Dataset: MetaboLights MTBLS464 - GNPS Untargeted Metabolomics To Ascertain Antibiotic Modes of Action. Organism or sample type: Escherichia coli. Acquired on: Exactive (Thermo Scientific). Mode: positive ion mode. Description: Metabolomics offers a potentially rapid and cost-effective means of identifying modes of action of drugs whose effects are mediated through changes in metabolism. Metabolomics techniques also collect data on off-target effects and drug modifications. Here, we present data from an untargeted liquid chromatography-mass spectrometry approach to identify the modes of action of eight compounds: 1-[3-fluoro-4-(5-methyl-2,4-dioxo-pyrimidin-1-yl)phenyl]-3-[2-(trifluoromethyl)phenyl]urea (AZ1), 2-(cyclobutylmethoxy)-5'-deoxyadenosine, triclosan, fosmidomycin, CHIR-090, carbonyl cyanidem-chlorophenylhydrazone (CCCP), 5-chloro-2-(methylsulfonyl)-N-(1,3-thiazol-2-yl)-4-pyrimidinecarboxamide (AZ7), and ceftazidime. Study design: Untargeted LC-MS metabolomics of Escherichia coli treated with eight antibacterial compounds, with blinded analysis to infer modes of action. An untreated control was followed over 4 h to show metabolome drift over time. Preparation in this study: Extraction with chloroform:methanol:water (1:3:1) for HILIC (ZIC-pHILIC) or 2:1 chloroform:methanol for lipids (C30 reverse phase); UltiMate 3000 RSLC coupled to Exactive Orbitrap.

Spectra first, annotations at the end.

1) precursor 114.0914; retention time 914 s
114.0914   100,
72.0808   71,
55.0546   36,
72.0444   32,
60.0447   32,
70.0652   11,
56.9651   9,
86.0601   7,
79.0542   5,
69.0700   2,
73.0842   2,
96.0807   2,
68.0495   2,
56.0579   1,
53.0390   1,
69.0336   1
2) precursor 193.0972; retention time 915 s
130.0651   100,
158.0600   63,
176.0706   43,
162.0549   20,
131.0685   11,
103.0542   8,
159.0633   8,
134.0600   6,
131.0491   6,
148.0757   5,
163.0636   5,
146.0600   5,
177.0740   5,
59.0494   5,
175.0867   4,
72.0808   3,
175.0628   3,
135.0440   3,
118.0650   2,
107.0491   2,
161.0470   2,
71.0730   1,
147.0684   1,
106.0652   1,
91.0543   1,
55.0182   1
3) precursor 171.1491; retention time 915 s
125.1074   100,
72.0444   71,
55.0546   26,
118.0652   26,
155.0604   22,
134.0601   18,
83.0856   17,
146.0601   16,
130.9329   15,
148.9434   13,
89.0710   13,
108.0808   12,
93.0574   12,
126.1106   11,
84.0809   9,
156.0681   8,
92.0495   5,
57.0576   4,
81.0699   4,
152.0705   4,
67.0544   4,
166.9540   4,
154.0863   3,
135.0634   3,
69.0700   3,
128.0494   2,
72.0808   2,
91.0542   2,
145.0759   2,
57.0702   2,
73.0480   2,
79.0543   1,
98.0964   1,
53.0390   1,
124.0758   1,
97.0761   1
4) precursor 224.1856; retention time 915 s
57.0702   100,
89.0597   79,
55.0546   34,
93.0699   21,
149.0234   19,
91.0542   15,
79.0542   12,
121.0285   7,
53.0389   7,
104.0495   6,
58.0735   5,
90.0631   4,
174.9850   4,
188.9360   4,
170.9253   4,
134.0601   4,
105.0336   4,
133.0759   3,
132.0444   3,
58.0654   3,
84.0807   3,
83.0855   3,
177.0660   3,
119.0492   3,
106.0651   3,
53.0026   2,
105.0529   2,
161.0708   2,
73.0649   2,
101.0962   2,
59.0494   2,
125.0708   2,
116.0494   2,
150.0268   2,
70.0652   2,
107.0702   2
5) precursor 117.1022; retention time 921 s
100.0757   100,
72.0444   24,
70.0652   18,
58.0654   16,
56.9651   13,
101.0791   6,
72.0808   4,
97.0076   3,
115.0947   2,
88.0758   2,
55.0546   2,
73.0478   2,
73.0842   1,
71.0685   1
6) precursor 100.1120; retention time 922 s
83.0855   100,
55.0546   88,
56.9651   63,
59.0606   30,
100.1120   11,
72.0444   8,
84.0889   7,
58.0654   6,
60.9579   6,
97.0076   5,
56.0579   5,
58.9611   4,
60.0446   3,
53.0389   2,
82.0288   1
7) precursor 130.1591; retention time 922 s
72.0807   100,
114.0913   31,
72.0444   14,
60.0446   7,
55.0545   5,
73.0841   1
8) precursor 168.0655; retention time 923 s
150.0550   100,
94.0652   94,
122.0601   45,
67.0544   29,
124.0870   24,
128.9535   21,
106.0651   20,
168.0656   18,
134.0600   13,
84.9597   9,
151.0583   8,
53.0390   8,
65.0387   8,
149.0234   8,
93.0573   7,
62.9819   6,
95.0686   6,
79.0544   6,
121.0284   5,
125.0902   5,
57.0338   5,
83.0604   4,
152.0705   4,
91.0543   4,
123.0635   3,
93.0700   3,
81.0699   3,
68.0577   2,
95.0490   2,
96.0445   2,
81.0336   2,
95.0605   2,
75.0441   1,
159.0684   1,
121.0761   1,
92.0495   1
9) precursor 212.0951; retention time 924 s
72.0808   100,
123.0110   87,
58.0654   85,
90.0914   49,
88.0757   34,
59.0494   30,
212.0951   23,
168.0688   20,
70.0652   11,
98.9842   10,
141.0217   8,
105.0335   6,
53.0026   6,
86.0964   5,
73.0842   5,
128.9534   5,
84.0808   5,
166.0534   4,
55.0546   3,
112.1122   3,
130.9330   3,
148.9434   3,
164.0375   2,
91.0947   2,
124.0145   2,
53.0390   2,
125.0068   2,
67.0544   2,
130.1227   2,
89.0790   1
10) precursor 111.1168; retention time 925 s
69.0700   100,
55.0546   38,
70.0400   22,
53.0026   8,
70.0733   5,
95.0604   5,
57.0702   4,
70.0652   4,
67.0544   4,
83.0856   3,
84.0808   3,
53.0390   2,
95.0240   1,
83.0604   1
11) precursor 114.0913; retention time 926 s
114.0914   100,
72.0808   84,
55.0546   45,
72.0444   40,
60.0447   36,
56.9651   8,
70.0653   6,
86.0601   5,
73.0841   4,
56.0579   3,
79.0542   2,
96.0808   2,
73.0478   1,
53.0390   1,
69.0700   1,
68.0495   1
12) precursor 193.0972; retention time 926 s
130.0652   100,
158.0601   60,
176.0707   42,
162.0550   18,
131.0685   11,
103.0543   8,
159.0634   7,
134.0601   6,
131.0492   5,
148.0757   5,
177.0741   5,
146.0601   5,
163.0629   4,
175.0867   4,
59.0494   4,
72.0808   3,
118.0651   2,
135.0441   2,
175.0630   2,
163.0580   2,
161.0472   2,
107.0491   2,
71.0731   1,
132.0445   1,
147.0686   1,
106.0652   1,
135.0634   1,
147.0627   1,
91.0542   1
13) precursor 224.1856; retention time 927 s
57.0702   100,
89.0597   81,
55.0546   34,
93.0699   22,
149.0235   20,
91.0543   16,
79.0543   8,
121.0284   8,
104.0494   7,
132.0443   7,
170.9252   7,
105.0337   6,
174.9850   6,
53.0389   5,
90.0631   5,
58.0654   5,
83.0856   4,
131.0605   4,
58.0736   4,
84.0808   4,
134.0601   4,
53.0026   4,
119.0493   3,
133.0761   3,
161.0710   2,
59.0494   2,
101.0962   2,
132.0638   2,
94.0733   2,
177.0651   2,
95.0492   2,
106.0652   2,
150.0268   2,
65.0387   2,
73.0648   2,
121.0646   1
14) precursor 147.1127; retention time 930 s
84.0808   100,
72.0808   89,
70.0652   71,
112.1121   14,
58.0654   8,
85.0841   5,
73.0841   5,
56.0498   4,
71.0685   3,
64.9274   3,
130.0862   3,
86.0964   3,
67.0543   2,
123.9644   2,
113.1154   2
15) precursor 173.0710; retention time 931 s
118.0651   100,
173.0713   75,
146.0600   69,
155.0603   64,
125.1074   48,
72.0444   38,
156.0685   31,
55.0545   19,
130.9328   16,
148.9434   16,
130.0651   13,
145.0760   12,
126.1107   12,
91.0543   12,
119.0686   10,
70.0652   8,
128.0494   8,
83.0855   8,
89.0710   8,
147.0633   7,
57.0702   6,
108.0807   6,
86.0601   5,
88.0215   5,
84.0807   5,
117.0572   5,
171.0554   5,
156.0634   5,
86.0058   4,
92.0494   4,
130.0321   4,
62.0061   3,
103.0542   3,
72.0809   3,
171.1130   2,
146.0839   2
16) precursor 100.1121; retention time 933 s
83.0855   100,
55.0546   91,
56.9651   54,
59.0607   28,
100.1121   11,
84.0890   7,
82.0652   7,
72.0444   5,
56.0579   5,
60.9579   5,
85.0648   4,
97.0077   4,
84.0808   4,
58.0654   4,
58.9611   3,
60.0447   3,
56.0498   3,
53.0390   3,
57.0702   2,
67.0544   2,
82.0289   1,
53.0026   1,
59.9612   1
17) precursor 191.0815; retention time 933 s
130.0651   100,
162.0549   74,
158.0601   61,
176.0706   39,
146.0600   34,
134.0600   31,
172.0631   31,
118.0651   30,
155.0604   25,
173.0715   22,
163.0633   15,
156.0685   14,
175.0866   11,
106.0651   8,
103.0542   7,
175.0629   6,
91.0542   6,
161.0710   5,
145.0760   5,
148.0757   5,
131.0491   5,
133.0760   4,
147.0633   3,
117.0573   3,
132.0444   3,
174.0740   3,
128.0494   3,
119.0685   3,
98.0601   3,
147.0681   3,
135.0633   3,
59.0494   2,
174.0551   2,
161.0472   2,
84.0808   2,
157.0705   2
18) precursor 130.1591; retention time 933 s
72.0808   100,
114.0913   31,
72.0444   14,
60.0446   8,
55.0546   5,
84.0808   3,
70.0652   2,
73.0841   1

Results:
1 (114.0914): The ion is C6H12NO+.
Assigned peaks: 55.0546: C4H7+ loss of C2H5NO; 60.0447: C2H6NO+ loss of C4H6; 70.0652: C4H8N+ loss of C2H4O; 72.0444: C3H6NO+ loss of C3H6; 72.0808: C4H10N+ loss of C2H2O; 79.0542: C6H7+ loss of H2O + NH3; 86.0601: C4H8NO+ loss of C2H4; 114.0914: C6H12NO+ precursor
2 (193.0972): The ion is C10H13N2O2+.
Assigned peaks: 59.0494: C3H7O+ loss of C7H6N2O; 103.0542: C8H7+ loss of C2H6N2O2; 130.0651: C9H8N+ loss of CH5NO2; 131.0491: C9H7O+ loss of CH6N2O; 134.0600: C8H8NO+ loss of C2H5NO; 146.0600: C9H8NO+ loss of CH5NO; 148.0757: C9H10NO+ loss of CH3NO; 158.0600: C10H8NO+ loss of H2O + NH3; 162.0549: C9H8NO2+ loss of CH5N; 176.0706: C10H10NO2+ loss of NH3
3 (171.1491): Likely formula C9H18N2O ([M+H]+, ion C9H19N2O+).
Assigned peaks: 55.0546: C4H7+ loss of C5H12N2O; 72.0444: C3H6NO+ loss of C6H13N; 81.0699: C6H9+ loss of C3H10N2O; 83.0856: C6H11+ loss of C3H8N2O; 84.0809: C5H10N+ loss of C4H9NO; 89.0710: C3H9N2O+ loss of C6H10; 92.0495: C6H6N+ loss of C3H13NO; 93.0574: C6H7N+•; 108.0808: C7H10N+ loss of C2H9NO; 125.1074: C7H13N2+ loss of C2H6O
4 (224.1856): C10H22O4, seen as [M+NH4]+; assigned to Triethylene glycol monobutyl ether, CCCCOCCOCCOCCO. Likely class: Organooxygen compounds.
Ranked candidates for C10H22O4 [M+NH4]+: Triethylene glycol monobutyl ether, CCCCOCCOCCOCCO, p=0.97; other, p=0.03
Assigned peaks: 53.0389: C4H5+ loss of C6H21NO4; 55.0546: C4H7+ loss of C6H19NO4; 57.0702: C4H9+ loss of C6H17NO4; 79.0542: C6H7+ loss of C4H19NO4; 89.0597: C4H9O2+ loss of C6H17NO2; 91.0542: C7H7+ loss of C3H19NO4; 93.0699: C7H9+ loss of C3H17NO4
5 (117.1022): The ion is C5H13N2O+.
Ranked candidates for C5H12N2O [M+H]+: N-monoacetylalkane-alpha,omega-diamine, CC(=O)NCCCN, p=0.10; other, p=0.90
Assigned peaks: 58.0654: C3H8N+ loss of C2H5NO; 70.0652: C4H8N+ loss of CH5NO; 72.0444: C3H6NO+ loss of C2H7N; 72.0808: C4H10N+ loss of CH3NO; 100.0757: C5H10NO+ loss of NH3
6 (100.1120): The ion is C6H14N+.
Assigned peaks: 55.0546: C4H7+ loss of C2H7N; 58.0654: C3H8N+ loss of C3H6; 83.0855: C6H11+ loss of NH3; 100.1120: C6H14N+ precursor
7 (130.1591): The ion is C8H20N+.
Assigned peaks: 55.0545: C4H7+ loss of C4H13N; 72.0807: C4H10N+ loss of C4H10
8 (168.0655): Level 3: C8H9NO3 | [M+H]+ | Pyridoxal or isomer | Cc1ncc(CO)c(C=O)c1O.
Assigned peaks: 65.0387: C5H5+ loss of C3H5NO3; 67.0544: C5H7+ loss of C3H3NO3; 79.0544: C6H7+ loss of C2H3NO3; 94.0652: C6H8N+ loss of C2H2O3; 95.0490: C6H7O+ loss of C2H3NO2; 106.0651: C7H8N+ loss of CH2O3; 122.0601: C7H8NO+ loss of CH2O2; 150.0550: C8H8NO2+ loss of H2O; 168.0656: C8H10NO3+ precursor
9 (212.0951): The ion is C7H18NO4S+.
Ranked candidates for C7H17NO4S [M+H]+: C[N+](C)(CCO)CCCS(=O)(=O)[O-], p=0.30; other, p=0.70
Assigned peaks: 53.0026: C3HO+ loss of C4H17NO3S; 58.0654: C3H8N+ loss of C4H10O4S; 59.0494: C3H7O+ loss of C4H11NO3S; 70.0652: C4H8N+ loss of C3H10O4S; 72.0808: C4H10N+ loss of C3H8O4S; 84.0808: C5H10N+ loss of C2H8O4S; 86.0964: C5H12N+ loss of C2H6O4S; 88.0757: C4H10NO+ loss of C3H8O3S; 90.0914: C4H12NO+ loss of C3H6O3S; 105.0335: C7H5O+ loss of H13NO3S; 123.0110: C3H7O3S+ loss of C4H11NO; 141.0217: C3H9O4S+ loss of C4H9N; 168.0688: C5H14NO3S+ loss of C2H4O; 212.0951: C7H18NO4S+ precursor
10 (111.1168): The ion is C8H15+.
Assigned peaks: 55.0546: C4H7+ loss of C4H8; 69.0700: C5H9+ loss of C3H6
11 (114.0913): The ion is C6H12NO+.
Assigned peaks: 55.0546: C4H7+ loss of C2H5NO; 60.0447: C2H6NO+ loss of C4H6; 70.0653: C4H8N+ loss of C2H4O; 72.0444: C3H6NO+ loss of C3H6; 72.0808: C4H10N+ loss of C2H2O; 86.0601: C4H8NO+ loss of C2H4; 114.0914: C6H12NO+ precursor
12 (193.0972): The ion is C10H13N2O2+.
Assigned peaks: 103.0543: C8H7+ loss of C2H6N2O2; 130.0652: C9H8N+ loss of CH5NO2; 131.0492: C9H7O+ loss of CH6N2O; 134.0601: C8H8NO+ loss of C2H5NO; 146.0601: C9H8NO+ loss of CH5NO; 148.0757: C9H10NO+ loss of CH3NO; 158.0601: C10H8NO+ loss of H2O + NH3; 162.0550: C9H8NO2+ loss of CH5N; 176.0707: C10H10NO2+ loss of NH3
13 (224.1856): C10H22O4, seen as [M+NH4]+; assigned to Triethylene glycol monobutyl ether, CCCCOCCOCCOCCO. Likely class: Organooxygen compounds.
Ranked candidates for C10H22O4 [M+NH4]+: Triethylene glycol monobutyl ether, CCCCOCCOCCOCCO, p=0.97; other, p=0.03
Assigned peaks: 53.0389: C4H5+ loss of C6H21NO4; 55.0546: C4H7+ loss of C6H19NO4; 57.0702: C4H9+ loss of C6H17NO4; 79.0543: C6H7+ loss of C4H19NO4; 83.0856: C6H11+ loss of C4H15NO4; 89.0597: C4H9O2+ loss of C6H17NO2; 91.0543: C7H7+ loss of C3H19NO4; 93.0699: C7H9+ loss of C3H17NO4
14 (147.1127): The ion is C6H15N2O2+.
Assigned peaks: 58.0654: C3H8N+ loss of C3H7NO2; 70.0652: C4H8N+ loss of C2H7NO2; 72.0808: C4H10N+ loss of C2H5NO2; 84.0808: C5H10N+ loss of CH5NO2
15 (173.0710): The ion is C10H9N2O+.
Assigned peaks: 91.0543: C7H7+ loss of C3H2N2O; 118.0651: C8H8N+ loss of C2HNO; 128.0494: C9H6N+ loss of CH3NO; 130.0651: C9H8N+ loss of HNCO; 145.0760: C9H9N2+ loss of CO; 146.0600: C9H8NO+ loss of HCN; 155.0603: C10H7N2+ loss of H2O; 156.0685: C10H8N2+•; 173.0713: C10H9N2O+ precursor
16 (100.1121): The ion is C6H14N+.
Assigned peaks: 55.0546: C4H7+ loss of C2H7N; 83.0855: C6H11+ loss of NH3; 100.1121: C6H14N+ precursor
17 (191.0815): The ion is C10H11N2O2+.
Assigned peaks: 91.0542: C7H7+ loss of C3H4N2O2; 103.0542: C8H7+ loss of C2H4N2O2; 106.0651: C7H8N+ loss of C3H3NO2; 118.0651: C8H8N+ loss of C2H3NO2; 130.0651: C9H8N+ loss of CH3NO2; 131.0491: C9H7O+ loss of CH4N2O; 134.0600: C8H8NO+ loss of C2H3NO; 145.0760: C9H9N2+ loss of CH2O2; 146.0600: C9H8NO+ loss of CH3NO; 148.0757: C9H10NO+ loss of HNCO; 155.0604: C10H7N2+ loss of 2 H2O; 156.0685: C10H8N2+•; 161.0710: C9H9N2O+ loss of CH2O; 162.0549: C9H8NO2+ loss of CH3N; 163.0633: C9H9NO2+•; 172.0631: C10H8N2O+•; 173.0715: C10H9N2O+ loss of H2O
18 (130.1591): The ion is C8H20N+. Likely class: Organonitrogen compounds.
Assigned peaks: 55.0546: C4H7+ loss of C4H13N; 72.0808: C4H10N+ loss of C4H10
